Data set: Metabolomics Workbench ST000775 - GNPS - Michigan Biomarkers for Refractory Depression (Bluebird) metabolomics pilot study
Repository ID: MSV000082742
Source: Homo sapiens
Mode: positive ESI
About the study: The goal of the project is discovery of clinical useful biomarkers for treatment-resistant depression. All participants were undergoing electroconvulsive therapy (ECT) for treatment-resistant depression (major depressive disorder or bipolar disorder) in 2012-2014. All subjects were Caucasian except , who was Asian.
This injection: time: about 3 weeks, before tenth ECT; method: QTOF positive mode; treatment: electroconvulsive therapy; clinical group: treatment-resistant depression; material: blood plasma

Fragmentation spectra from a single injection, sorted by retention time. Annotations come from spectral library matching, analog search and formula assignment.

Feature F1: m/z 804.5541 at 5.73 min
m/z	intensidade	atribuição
804.553	1.000	C46H79NO8P+ precursor
184.073	0.153	C5H15NO4P+
220.178	0.136
219.175	0.123	C15H23O+
221.180	0.059
787.533	0.049	C46H76O8P+ (loss of NH3)
222.185	0.009
801.969	0.009
621.475	0.006
-> [M+H]+ of PC 38:7, C46H78NO8P (rule-based lipid annotation). Only the total of carbons and double bonds is known.

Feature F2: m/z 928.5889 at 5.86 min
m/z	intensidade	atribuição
651.535	1.000
928.580	0.221
911.563	0.146	C49H84O13P+ (loss of NH3)
870.598	0.060
824.523	0.043
-> Fragments are those of a phosphatidylinositol. Mass fits PI 40:6, C49H83O13P, as [M+NH4]+.

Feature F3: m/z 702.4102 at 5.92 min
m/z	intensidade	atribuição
184.076	1.000	C12H10NO+
684.551	0.167
503.356	0.144	C34H47O3+
185.082	0.131	C9H13O4+
355.060	0.121
542.485	0.112
341.025	0.089
641.422	0.081
184.096	0.065	C9H14NO3+
86.097	0.059	C5H12N+
-> Precursor ion composition C39H61NO8P+; no structure assigned.

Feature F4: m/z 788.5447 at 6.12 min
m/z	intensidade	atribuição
788.554	1.000	C42H79NO10P+ precursor
730.590	0.340
184.073	0.148
603.533	0.125	C39H71O4+
728.570	0.062
647.504	0.044	C36H72O7P+
729.484	0.038
729.590	0.024
478.329	0.018	C24H49NO6P+
605.503	0.016
-> [M+H]+ of PS 36:2, C42H78NO10P (rule-based lipid annotation).

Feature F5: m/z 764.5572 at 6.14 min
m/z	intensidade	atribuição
764.555	1.000	C44H79NO7P+ precursor
623.501	0.219
184.073	0.215	C5H15NO4P+
706.536	0.035	C42H75O6P+•
706.572	0.033
762.102	0.013
706.619	0.011
339.292	0.009	C21H39O3+
705.566	0.009
526.325	0.008
-> ether phosphatidylcholine; PC O-36:6; C44H78NO7P; [M+H]+.

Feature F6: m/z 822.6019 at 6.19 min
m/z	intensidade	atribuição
822.598	1.000	C47H85NO8P+ precursor
184.074	0.203	C5H15NO4P+
764.556	0.182	C44H79NO7P+ (loss of C3H6O)
816.569	0.014
807.577	0.012
763.507	0.007
806.530	0.007
-> Precursor ion composition C47H85NO8P+; no structure assigned.

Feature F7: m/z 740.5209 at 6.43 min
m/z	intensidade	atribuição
599.502	1.000	C39H67O4+
740.520	0.429	C41H75NO8P+ precursor
313.274	0.126	C19H37O3+
-> Ion formula C41H75NO8P+; adduct and structure open. Likely class: Glycerophospholipids. Confidence 1.00.

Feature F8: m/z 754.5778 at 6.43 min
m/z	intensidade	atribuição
754.568	1.000
184.073	0.202	C9H12O4+•
599.502	0.102	C39H67O4+
579.527	0.027
695.453	0.013
733.562	0.013
732.544	0.010
613.504	0.009
746.587	0.009
711.441	0.007
-> Formula only (level 4): ion C43H81NO7P+; adduct uncertain.

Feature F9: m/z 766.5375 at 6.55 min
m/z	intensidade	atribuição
184.074	1.000	C5H15NO4P+
625.518	0.758
764.114	0.110
526.330	0.106	C28H49NO6P+
339.290	0.077	C21H39O3+
581.540	0.057
480.343	0.053
125.001	0.049	C2H6O4P+
-> Ion formula C43H77NO8P+; adduct and structure open. Likely class: Glycerophospholipids. Confidence 1.00.

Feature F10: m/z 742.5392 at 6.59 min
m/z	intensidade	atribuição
601.519	1.000	C39H69O4+
184.074	0.895	C5H15NO4P+
740.195	0.046
502.331	0.040
-> Ion formula C41H77NO8P+; adduct and structure open. Likely class: Glycerophospholipids. Confidence 0.98.

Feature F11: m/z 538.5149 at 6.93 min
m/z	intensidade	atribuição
520.507	1.000	C34H66NO2+ (loss of H2O)
264.268	0.688	C18H34N+
538.520	0.154	C34H68NO3+ precursor
236.238	0.091
282.279	0.086	C18H36NO+
502.501	0.081	C34H64NO+ (loss of 2 H2O)
252.266	0.054
-> Cer 18:1;O2/16:0, C34H67NO3, [M+H]+ (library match).

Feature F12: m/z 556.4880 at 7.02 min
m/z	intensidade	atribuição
521.458	1.000	C33H61O4+ (loss of H2O + NH3)
556.488	0.252
339.290	0.136	C21H39O3+
285.242	0.126	C17H33O3+
257.215	0.097
311.258	0.081	C19H35O3+
283.227	0.076	C17H31O3+
313.274	0.060	C19H37O3+
539.480	0.040
539.460	0.039
-> Ion C33H66NO5+, likely [M+NH4]+ of C33H62O5; structure open. Confidence 0.99.

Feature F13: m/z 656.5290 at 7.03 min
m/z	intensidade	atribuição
656.527	1.000	C41H70NO5+ precursor
311.259	0.548	C19H35O3+
639.499	0.296	C41H67O5+ (loss of NH3)
621.492	0.214	C41H65O4+ (loss of H2O + NH3)
335.259	0.176	C21H35O3+
385.272	0.111
337.275	0.107	C21H37O3+
309.045	0.066
361.281	0.065
467.394	0.059
-> Tentative composition C41H70NO5+.

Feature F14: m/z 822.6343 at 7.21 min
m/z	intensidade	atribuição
822.631	1.000	C48H89NO7P+ precursor
764.606	0.212	C46H85O6P+•
184.074	0.177	C5H15NO4P+
763.605	0.028	C46H84O6P+ (loss of C2H5NO)
185.078	0.014
819.997	0.008
639.538	0.008
-> [M+H]+ of PC O-40:5, C48H88NO7P (rule-based lipid annotation).

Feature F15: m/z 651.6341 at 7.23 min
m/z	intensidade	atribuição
534.523	1.000	C35H68NO2+
264.268	0.343	C18H34N+
552.537	0.335	C35H70NO3+ (loss of C6H13N)
651.643	0.156	C41H83N2O3+ precursor
516.520	0.070
252.267	0.038
282.277	0.037
-> [M+NH4]+ of Cer 41:2;O2, C41H79NO3. Confidence 0.91.

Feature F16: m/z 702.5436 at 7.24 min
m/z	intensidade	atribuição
702.543	1.000	C39H77NO7P+ precursor
339.288	0.455	C21H39O3+
364.259	0.153
561.522	0.128
313.273	0.081	C19H37O3+
390.279	0.036	C20H41NO4P+
311.258	0.032	C19H35O3+
462.298	0.029	C23H45NO6P+
279.267	0.022	C19H35O+
700.296	0.021
-> Ion formula C39H77NO7P+; adduct and structure open. Likely class: Glycerophospholipids. Confidence 1.00.

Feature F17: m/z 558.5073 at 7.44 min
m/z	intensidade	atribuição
523.473	1.000	C33H63O4+ (loss of H2O + NH3)
313.274	0.479	C19H37O3+
285.242	0.455	C17H33O3+
558.510	0.185	C33H68NO5+ precursor
541.483	0.049	C33H65O5+ (loss of NH3)
341.306	0.034
-> Lipid: DG 14:0_16:0 (C33H64O5, [M+NH4]+). The spectrum gives chain length, not branching or attachment site.

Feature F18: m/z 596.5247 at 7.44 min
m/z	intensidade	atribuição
561.487	1.000	C36H65O4+ (loss of H2O + NH3)
299.257	0.208	C18H35O3+
337.274	0.202	C21H37O3+
339.290	0.155	C21H39O3+
297.241	0.072
579.489	0.053
313.273	0.048	C19H37O3+
311.255	0.041
325.266	0.031
325.278	0.030
-> [M+NH4]+ of DG 33:2, C36H66O5 (rule-based lipid annotation).

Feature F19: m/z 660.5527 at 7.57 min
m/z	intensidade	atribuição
660.550	1.000
643.528	0.644	C41H71O5+ (loss of NH3)
625.517	0.424
337.274	0.332	C21H37O3+
363.292	0.194	C23H39O3+
339.290	0.150	C21H39O3+
361.273	0.080	C23H37O3+
289.252	0.038	C20H33O+
365.312	0.033
287.232	0.032
-> DG 38:5, C41H70O5, [M+NH4]+; diacylglycerol by its class-specific fragments. Sum composition; the individual chains are not resolved.

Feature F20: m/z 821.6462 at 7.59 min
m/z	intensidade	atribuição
821.649	1.000	C46H91N2NaO6P+ precursor
762.576	0.231	C43H82NNaO6P+ (loss of C3H9N)
638.582	0.124
763.600	0.054	C44H85NaO6P+ (loss of C2H6N2)
184.074	0.012
-> Ion C46H91N2NaO6P+, likely [M+Na]+ of C46H91N2O6P; structure open. Likely class: Sphingolipids. Confidence 0.98.

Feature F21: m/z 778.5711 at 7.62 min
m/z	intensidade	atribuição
778.572	1.000	C45H81NO7P+ precursor
387.289	0.229	C25H39O3+
392.293	0.124	C20H43NO4P+
637.541	0.053
637.566	0.051
720.550	0.027	C43H77O6P+•
743.611	0.022
776.102	0.022
184.074	0.022	C5H15NO4P+
760.575	0.018
-> Ion formula C45H81NO7P+; adduct and structure open. Likely class: Glycerophospholipids. Confidence 1.00.

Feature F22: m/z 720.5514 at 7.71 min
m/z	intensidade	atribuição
579.535	1.000	C37H71O4+
720.557	0.723	C39H79NO8P+ precursor
184.073	0.044
-> Level 3: PE 34:0 | C39H78NO8P | [M+H]+.

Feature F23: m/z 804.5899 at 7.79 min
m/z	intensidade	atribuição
804.587	1.000	C47H83NO7P+ precursor
385.272	0.242	C18H42O6P+
420.324	0.122	C22H47NO4P+
663.567	0.064
746.605	0.036
184.073	0.033	C5H15NO4P+
621.484	0.016	C34H70O7P+
508.294	0.014
745.489	0.012
745.464	0.011
-> Ion formula C47H83NO7P+; adduct and structure open. Likely class: Glycerophospholipids. Confidence 0.95.

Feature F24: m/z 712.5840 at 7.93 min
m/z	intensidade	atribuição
712.588	1.000	C45H78NO5+ precursor
339.288	0.478	C21H39O3+
695.560	0.310	C45H75O5+ (loss of NH3)
413.307	0.143	C27H41O3+
677.553	0.130	C45H73O4+ (loss of H2O + NH3)
439.339	0.118
523.474	0.093	C33H63O4+
467.364	0.047
467.381	0.043
337.277	0.030
-> Head-group and chain ions give diacylglycerol: DG 18:1_24:6, C45H74O5, [M+NH4]+.

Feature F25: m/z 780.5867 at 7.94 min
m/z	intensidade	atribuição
780.582	1.000
361.275	0.200	C23H37O3+
420.324	0.144	C22H47NO4P+
639.567	0.082
721.476	0.034
597.483	0.026
484.280	0.019
389.304	0.013
335.330	0.010	C23H43O+
184.072	0.010
-> C45H82NO7P, [M+H]+: PE O-40:5 or an isomer (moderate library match). Belongs to ether phosphatidylethanolamine.

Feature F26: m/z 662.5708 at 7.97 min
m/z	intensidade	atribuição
662.568	1.000	C41H76NO5+ precursor
627.533	0.858	C41H71O4+ (loss of H2O + NH3)
339.291	0.552	C21H39O3+
645.545	0.544	C41H73O5+ (loss of NH3)
363.291	0.304	C23H39O3+
337.275	0.168	C21H37O3+
313.275	0.094	C19H37O3+
365.304	0.073	C23H41O3+
389.308	0.070	C25H41O3+
289.253	0.065	C20H33O+
-> Fragments are those of a diacylglycerol. Mass fits DG 18:1_20:3, C41H72O5, as [M+NH4]+.

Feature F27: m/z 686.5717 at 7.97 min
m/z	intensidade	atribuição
686.571	1.000	C43H76NO5+ precursor
339.291	0.982	C21H39O3+
651.532	0.368
669.548	0.303	C43H73O5+ (loss of NH3)
387.282	0.177
313.261	0.108
523.476	0.058	C33H63O4+
295.245	0.046	C22H31+
552.489	0.040
341.304	0.039
-> Tentative composition C43H76NO5+.

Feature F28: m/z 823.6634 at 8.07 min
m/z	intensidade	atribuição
823.664	1.000	C46H93N2NaO6P+ precursor
764.591	0.280	C43H84NNaO6P+ (loss of C3H9N)
640.599	0.145
-> [M+Na]+ of SM 41:1;O2, C46H93N2O6P. Confidence 0.95.

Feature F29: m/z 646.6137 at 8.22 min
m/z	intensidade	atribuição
628.603	1.000	C42H78NO2+ (loss of H2O)
262.254	0.310	C18H32N+
646.612	0.248	C42H80NO3+ precursor
264.269	0.142	C18H34N+
610.593	0.108	C42H76NO+ (loss of 2 H2O)
280.263	0.044	C18H34NO+
-> Ion C42H80NO3+, likely [M+H]+ of C42H79NO3; structure open. Likely class: Sphingolipids. Confidence 0.99.

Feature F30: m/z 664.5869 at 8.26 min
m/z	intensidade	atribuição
629.549	1.000	C41H73O4+ (loss of H2O + NH3)
664.585	0.638	C41H78NO5+ precursor
339.290	0.323	C21H39O3+
365.305	0.259	C23H41O3+
647.558	0.233
367.320	0.187	C23H43O3+
337.275	0.172	C21H37O3+
646.610	0.104
628.600	0.035
264.270	0.031
-> [M+NH4]+ of DG 38:3, C41H74O5 (rule-based lipid annotation).
